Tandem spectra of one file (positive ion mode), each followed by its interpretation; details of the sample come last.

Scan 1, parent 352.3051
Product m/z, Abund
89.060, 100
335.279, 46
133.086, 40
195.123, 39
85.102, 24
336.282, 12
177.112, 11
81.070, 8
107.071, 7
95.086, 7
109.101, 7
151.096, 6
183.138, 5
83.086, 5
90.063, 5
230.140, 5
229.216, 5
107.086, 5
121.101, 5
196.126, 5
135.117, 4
C18H42NO5+; most likely C18H38O5 as [M+NH4]+. No structure assigned. Likely class: Organooxygen compounds. RT = 5.2 min.
Peak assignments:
  335.279: C18H39O5+ loss of NH3
  195.123: C8H19O5+ loss of C10H23N
  183.138: C11H19O2+ loss of C7H23NO3
  151.096: C6H15O4+
  135.117: C10H15+
  109.101: C8H13+
  107.086: C8H11+
  107.071: C4H11O3+
  95.086: C7H11+
  85.102: C6H13+
  83.086: C6H11+
  81.070: C6H9+
Candidates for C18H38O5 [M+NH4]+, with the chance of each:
  2-[2-[2-(2-decoxyethoxy)ethoxy]ethoxy]ethanol, CCCCCCCCCCOCCOCCOCCOCCO 0.37
  2-[2-[2-[2-(8-methylnonoxy)ethoxy]ethoxy]ethoxy]ethanol, CC(C)CCCCCCCOCCOCCOCCOCCO 0.05
  other 0.58

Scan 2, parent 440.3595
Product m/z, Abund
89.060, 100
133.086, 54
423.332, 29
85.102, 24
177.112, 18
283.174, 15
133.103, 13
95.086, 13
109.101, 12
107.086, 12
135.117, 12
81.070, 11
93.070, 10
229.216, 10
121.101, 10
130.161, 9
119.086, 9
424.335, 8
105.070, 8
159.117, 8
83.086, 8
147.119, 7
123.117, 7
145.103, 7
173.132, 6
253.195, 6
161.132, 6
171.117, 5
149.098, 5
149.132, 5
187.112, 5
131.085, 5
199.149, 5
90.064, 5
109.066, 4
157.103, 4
C22H50NO7+; most likely C22H46O7 as [M+NH4]+. No structure assigned. Likely class: Organooxygen compounds. RT = 5.2 min.
Peak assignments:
  423.332: C22H47O7+ loss of NH3
  283.174: C12H27O7+ loss of C10H23N
  229.216: C14H29O2+
  199.149: C15H19+
  187.112: C13H15O+
  177.112: C8H17O4+
  173.132: C13H17+
  171.117: C13H15+
  161.132: C12H17+
  159.117: C12H15+
  149.132: C11H17+
  135.117: C10H15+
  131.085: C10H11+
  123.117: C9H15+
  119.086: C9H11+
  109.101: C8H13+
  107.086: C8H11+
  105.070: C8H9+
  95.086: C7H11+
  93.070: C7H9+
  89.060: C4H9O2+
  85.102: C6H13+
  83.086: C6H11+
  81.070: C6H9+
Candidates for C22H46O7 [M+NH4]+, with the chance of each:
  CCCCCCCCCCOCCOCCOCCOCCOCCOCCO 0.44
  CC(C)CCCCCCCOCCOCCOCCOCCOCCOCCO 0.05
  other 0.51

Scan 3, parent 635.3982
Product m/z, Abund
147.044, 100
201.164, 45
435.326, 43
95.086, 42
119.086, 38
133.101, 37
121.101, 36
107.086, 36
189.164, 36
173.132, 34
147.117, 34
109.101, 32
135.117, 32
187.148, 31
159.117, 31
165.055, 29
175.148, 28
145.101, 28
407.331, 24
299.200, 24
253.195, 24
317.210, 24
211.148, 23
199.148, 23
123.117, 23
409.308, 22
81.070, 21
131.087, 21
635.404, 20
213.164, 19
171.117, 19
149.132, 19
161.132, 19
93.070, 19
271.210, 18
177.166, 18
C39H55O7+; most likely C39H54O7 as [M+H]+. No structure assigned. RT = 5.2 min.
Peak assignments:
  435.326: C30H43O2+
  409.308: C28H41O2+
  407.331: C29H43O+
  317.210: C20H29O3+
  299.200: C20H27O2+
  253.195: C19H25+
  213.164: C16H21+
  211.148: C16H19+
  201.164: C15H21+
  199.148: C15H19+
  189.164: C14H21+
  187.148: C14H19+
  175.148: C13H19+
  173.132: C13H17+
  171.117: C13H15+
  165.055: C9H9O3+
  161.132: C12H17+
  159.117: C12H15+
  149.132: C11H17+
  147.117: C11H15+
  147.044: C9H7O2+
  145.101: C11H13+
  135.117: C10H15+
  123.117: C9H15+
  119.086: C9H11+
  109.101: C8H13+
  107.086: C8H11+
  95.086: C7H11+
  93.070: C7H9+
  81.070: C6H9+

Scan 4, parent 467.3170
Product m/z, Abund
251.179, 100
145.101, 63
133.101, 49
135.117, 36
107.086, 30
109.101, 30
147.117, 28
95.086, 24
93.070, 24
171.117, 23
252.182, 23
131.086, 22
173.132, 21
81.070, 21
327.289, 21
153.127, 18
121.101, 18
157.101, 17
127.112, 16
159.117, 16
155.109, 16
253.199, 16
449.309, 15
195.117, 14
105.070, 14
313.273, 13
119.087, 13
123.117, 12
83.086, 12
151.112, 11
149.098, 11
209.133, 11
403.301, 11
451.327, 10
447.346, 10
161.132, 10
The ion is C30H43O4+. RT = 5.2 min.
Peak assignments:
  403.301: C29H39O+ loss of CH2O2 + H2O
  313.273: C19H37O3+ loss of C11H6O
  251.179: C19H23+
  209.133: C16H17+
  195.117: C15H15+
  173.132: C13H17+
  171.117: C13H15+
  161.132: C12H17+
  159.117: C12H15+
  157.101: C12H13+
  153.127: C10H17O+
  151.112: C10H15O+
  147.117: C11H15+
  145.101: C11H13+
  135.117: C10H15+
  131.086: C10H11+
  127.112: C8H15O+
  123.117: C9H15+
  109.101: C8H13+
  107.086: C8H11+
  105.070: C8H9+
  95.086: C7H11+
  93.070: C7H9+
  83.086: C6H11+
  81.070: C6H9+

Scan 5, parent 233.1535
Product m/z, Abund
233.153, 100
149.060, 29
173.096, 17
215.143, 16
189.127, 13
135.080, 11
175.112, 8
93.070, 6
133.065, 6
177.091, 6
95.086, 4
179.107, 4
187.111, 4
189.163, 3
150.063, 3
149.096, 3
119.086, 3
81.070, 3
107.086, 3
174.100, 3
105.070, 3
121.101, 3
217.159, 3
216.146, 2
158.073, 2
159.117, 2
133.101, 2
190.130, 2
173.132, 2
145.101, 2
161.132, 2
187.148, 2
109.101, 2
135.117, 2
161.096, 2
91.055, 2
C15H21O2+; most likely C15H20O2 as [M+H]+. No structure assigned. RT = 5.2 min.
Peak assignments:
  233.153: C15H21O2+ (precursor)
  215.143: C15H19O+ loss of H2O
  189.163: C14H21+ loss of CO2
  189.127: C13H17O+ loss of C2H4O
  187.148: C14H19+ loss of CH2O2
  187.111: C13H15O+ loss of C2H6O
  179.107: C11H15O2+ loss of C4H6
  177.091: C11H13O2+ loss of C4H8
  175.112: C12H15O+ loss of C3H6O
  173.132: C13H17+ loss of C2H4O2
  173.096: C12H13O+ loss of C3H8O
  161.132: C12H17+ loss of C3H4O2
  161.096: C11H13O+ loss of C4H8O
  159.117: C12H15+ loss of C3H6O2
  149.096: C10H13O+ loss of C5H8O
  149.060: C9H9O2+ loss of C6H12
  145.101: C11H13+ loss of C4H8O2
  135.117: C10H15+ loss of C5H6O2
  135.080: C9H11O+ loss of C6H10O
  133.065: C9H9O+ loss of C6H12O
  119.086: C9H11+ loss of C6H10O2
  109.101: C8H13+ loss of C7H8O2
  107.086: C8H11+ loss of C7H10O2
  105.070: C8H9+ loss of C7H12O2
  95.086: C7H11+ loss of C8H10O2
  93.070: C7H9+ loss of C8H12O2
  91.055: C7H7+ loss of C8H14O2
  81.070: C6H9+ loss of C9H12O2
Candidates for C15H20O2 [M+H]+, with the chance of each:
  C=C1C(=O)OC2CC3(C)CCCC(=C)C3CC12 0.15
  3-Hydroxy-1,3,5-cadinatrien-9-one, Cc1cc2c(cc1O)C(C)C(=O)CC2C(C)C 0.03
  other 0.82

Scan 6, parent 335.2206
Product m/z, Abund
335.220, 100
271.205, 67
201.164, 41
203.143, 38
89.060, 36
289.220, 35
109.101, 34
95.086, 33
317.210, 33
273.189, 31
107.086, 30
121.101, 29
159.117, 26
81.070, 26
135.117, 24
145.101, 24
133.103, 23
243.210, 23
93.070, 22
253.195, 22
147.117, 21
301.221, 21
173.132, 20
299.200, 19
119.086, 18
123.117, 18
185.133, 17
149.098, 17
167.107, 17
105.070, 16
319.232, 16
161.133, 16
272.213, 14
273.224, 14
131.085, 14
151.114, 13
The ion is C20H31O4+. RT = 5.2 min.
Peak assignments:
  335.220: C20H31O4+ (precursor)
  317.210: C20H29O3+ loss of H2O
  299.200: C20H27O2+ loss of 2 H2O
  272.213: C19H28O+•
  271.205: C19H27O+ loss of CH2O2 + H2O
  253.195: C19H25+ loss of CH6O4
  243.210: C18H27+ loss of C2H4O4
  203.143: C14H19O+ loss of C6H12O3
  201.164: C15H21+ loss of C5H10O4
  185.133: C14H17+ loss of C6H14O4
  173.132: C13H17+ loss of C7H14O4
  167.107: C10H15O2+ loss of C10H16O2
  161.133: C12H17+ loss of C8H14O4
  159.117: C12H15+ loss of C8H16O4
  147.117: C11H15+ loss of C9H16O4
  145.101: C11H13+ loss of C9H18O4
  135.117: C10H15+
  131.085: C10H11+
  123.117: C9H15+
  119.086: C9H11+
  109.101: C8H13+
  107.086: C8H11+
  105.070: C8H9+
  95.086: C7H11+
  93.070: C7H9+
  81.070: C6H9+

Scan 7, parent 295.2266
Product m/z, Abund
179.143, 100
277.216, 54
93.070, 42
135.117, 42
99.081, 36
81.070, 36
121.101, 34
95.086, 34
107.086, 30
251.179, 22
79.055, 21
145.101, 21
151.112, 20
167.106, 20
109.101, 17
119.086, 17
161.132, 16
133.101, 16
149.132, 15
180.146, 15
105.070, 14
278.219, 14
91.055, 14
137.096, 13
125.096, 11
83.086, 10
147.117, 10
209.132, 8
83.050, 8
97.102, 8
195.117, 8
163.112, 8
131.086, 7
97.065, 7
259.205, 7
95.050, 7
Tentative: FA 18:3;O (C18H30O3, [M+H]+). (fatty acid). RT = 5.3 min.
Peak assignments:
  277.216: C18H29O2+ loss of H2O
  179.143: C12H19O+ loss of C6H12O2
  163.112: C11H15O+ loss of C7H16O2
  161.132: C12H17+ loss of C6H14O3
  151.112: C10H15O+ loss of C8H16O2
  149.132: C11H17+ loss of C7H14O3
  147.117: C11H15+ loss of C7H16O3
  145.101: C11H13+ loss of C7H18O3
  137.096: C9H13O+ loss of C9H18O2
  135.117: C10H15+ loss of C8H16O3
  131.086: C10H11+ loss of C8H20O3
  119.086: C9H11+ loss of C9H20O3
  109.101: C8H13+ loss of C10H18O3
  107.086: C8H11+ loss of C10H20O3
  105.070: C8H9+ loss of C10H22O3
  99.081: C6H11O+ loss of C12H20O2
  97.102: C7H13+ loss of C11H18O3
  97.065: C6H9O+ loss of C12H22O2
  95.086: C7H11+
  95.050: C6H7O+
  93.070: C7H9+
  91.055: C7H7+
  83.086: C6H11+
  83.050: C5H7O+
  81.070: C6H9+
  79.055: C6H7+

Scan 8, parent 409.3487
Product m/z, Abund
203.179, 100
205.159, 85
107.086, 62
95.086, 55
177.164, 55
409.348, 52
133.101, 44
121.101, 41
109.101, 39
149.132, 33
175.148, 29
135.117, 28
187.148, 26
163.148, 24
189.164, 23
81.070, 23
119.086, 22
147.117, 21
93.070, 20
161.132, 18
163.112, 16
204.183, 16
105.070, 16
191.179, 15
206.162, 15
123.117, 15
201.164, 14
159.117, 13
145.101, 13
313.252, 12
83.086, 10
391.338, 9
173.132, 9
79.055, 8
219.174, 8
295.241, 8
The ion is C29H45O+. Likely class: Prenol lipids. RT = 5.3 min.
Peak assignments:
  409.348: C29H45O+ (precursor)
  391.338: C29H43+ loss of H2O
  313.252: C22H33O+ loss of C7H12
  295.241: C22H31+ loss of C7H14O
  219.174: C15H23O+ loss of C14H22
  205.159: C14H21O+
  203.179: C15H23+
  201.164: C15H21+
  191.179: C14H23+
  189.164: C14H21+
  187.148: C14H19+
  177.164: C13H21+
  175.148: C13H19+
  173.132: C13H17+
  163.148: C12H19+
  163.112: C11H15O+
  161.132: C12H17+
  159.117: C12H15+
  149.132: C11H17+
  147.117: C11H15+
  145.101: C11H13+
  135.117: C10H15+
  123.117: C9H15+
  119.086: C9H11+
  109.101: C8H13+
  107.086: C8H11+
  105.070: C8H9+
  95.086: C7H11+
  93.070: C7H9+
  83.086: C6H11+
  81.070: C6H9+
  79.055: C6H7+

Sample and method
Organism listed for the study: Homo sapiens
Acquired on: Q Exactive
Study design: Soil collected beneath the left hip of two human corpses in a forensic decomposition study was sampled at multiple time points after placement. The design follows soil metabolite changes over days of decomposition, including before and after rupture.
Preparation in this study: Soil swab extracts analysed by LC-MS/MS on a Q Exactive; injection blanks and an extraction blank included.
Sample metadata: setting: pine forest; treatment: corpse decomposition; health: pre rupture; time: 0 days since placement; material: soil beneath corpse left hip
Study: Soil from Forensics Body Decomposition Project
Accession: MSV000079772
